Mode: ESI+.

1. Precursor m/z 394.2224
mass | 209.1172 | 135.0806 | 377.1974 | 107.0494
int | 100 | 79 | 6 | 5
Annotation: Assigned ions: 209.1172 C12H17O3+, 135.0806 C9H11O+. The ion is C21H32NO6+. RT = 2.5 min

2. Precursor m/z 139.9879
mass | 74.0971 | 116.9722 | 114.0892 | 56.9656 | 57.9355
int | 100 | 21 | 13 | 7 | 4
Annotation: Not annotated. RT = 2.5 min

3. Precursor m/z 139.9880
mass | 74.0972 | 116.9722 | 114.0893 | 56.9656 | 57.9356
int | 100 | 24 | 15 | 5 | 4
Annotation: No confident match or formula. RT = 2.6 min

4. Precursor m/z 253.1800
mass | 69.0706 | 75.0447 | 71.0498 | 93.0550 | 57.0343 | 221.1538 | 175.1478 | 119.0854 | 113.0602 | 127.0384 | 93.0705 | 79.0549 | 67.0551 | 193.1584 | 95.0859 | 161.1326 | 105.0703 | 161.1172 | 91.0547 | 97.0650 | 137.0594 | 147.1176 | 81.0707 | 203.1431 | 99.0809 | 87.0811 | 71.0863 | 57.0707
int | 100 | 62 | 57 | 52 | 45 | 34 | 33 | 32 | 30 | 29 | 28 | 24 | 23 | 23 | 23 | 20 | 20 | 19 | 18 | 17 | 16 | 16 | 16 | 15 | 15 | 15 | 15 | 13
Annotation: The ion is C15H25O3+. RT = 2.6 min

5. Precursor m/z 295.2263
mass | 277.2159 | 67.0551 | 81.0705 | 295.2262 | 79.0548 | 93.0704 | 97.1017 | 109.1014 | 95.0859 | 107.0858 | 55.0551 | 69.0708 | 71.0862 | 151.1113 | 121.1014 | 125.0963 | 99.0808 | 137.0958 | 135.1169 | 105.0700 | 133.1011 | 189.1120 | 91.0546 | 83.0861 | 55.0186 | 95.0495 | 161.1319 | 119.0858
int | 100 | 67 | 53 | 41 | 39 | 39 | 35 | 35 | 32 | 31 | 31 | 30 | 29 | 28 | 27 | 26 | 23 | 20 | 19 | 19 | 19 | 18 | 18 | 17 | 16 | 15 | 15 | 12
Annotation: Main product ions: 277.2159 C18H29O2+, 81.0705 C6H9+, 79.0548 C6H7+, 67.0551 C5H7+. The ion is C18H31O3+. RT = 2.7 min

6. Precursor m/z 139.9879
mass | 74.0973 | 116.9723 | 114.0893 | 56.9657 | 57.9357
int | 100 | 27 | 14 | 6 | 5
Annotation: Unassigned. RT = 2.9 min

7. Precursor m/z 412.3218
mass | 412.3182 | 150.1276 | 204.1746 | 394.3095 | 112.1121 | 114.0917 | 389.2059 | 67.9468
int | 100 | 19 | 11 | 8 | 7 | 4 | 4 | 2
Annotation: No confident match or formula. RT = 3.0 min

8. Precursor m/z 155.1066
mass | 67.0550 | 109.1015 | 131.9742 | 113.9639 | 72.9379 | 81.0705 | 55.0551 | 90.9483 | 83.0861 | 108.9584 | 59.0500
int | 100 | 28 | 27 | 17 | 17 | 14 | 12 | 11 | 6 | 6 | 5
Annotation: The ion is C9H15O2+. RT = 3.0 min

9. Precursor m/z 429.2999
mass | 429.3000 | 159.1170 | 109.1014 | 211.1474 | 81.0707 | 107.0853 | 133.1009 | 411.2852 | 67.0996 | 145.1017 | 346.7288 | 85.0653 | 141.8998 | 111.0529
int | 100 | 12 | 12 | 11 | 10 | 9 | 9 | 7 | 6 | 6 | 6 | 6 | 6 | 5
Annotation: The ion is C27H41O4+. RT = 3.3 min

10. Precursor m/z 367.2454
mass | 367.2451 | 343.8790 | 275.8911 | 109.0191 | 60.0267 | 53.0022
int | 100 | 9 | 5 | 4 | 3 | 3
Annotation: Unknown. RT = 3.7 min

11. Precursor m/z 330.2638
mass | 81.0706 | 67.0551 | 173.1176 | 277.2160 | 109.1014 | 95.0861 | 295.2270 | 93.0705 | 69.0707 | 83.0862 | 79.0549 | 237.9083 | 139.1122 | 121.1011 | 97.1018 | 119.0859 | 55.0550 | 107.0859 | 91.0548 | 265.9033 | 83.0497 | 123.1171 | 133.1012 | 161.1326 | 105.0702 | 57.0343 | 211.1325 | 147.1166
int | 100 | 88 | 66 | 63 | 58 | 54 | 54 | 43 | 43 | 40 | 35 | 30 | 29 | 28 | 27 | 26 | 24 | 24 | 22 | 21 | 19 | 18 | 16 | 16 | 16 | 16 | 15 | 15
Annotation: C18H36NO4+; most likely C18H32O4 as [M+NH4]+. No structure assigned. RT = 3.8 min

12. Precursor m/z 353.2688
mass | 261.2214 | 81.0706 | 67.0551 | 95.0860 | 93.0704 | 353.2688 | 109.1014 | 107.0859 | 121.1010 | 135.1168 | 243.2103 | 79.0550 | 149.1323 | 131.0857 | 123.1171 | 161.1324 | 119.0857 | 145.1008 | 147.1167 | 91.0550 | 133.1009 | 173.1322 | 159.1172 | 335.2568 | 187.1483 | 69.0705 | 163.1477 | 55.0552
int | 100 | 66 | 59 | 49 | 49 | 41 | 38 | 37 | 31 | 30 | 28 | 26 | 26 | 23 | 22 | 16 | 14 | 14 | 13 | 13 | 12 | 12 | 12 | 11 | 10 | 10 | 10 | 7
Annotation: The ion is C21H37O4+. Likely class: Fatty Acyls. RT = 4.1 min

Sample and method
Source: Solanum tuberosum
Instrument: Orbitrap
Extract: methanol with 1% acetic acid
Material: tuber skin (periderm)
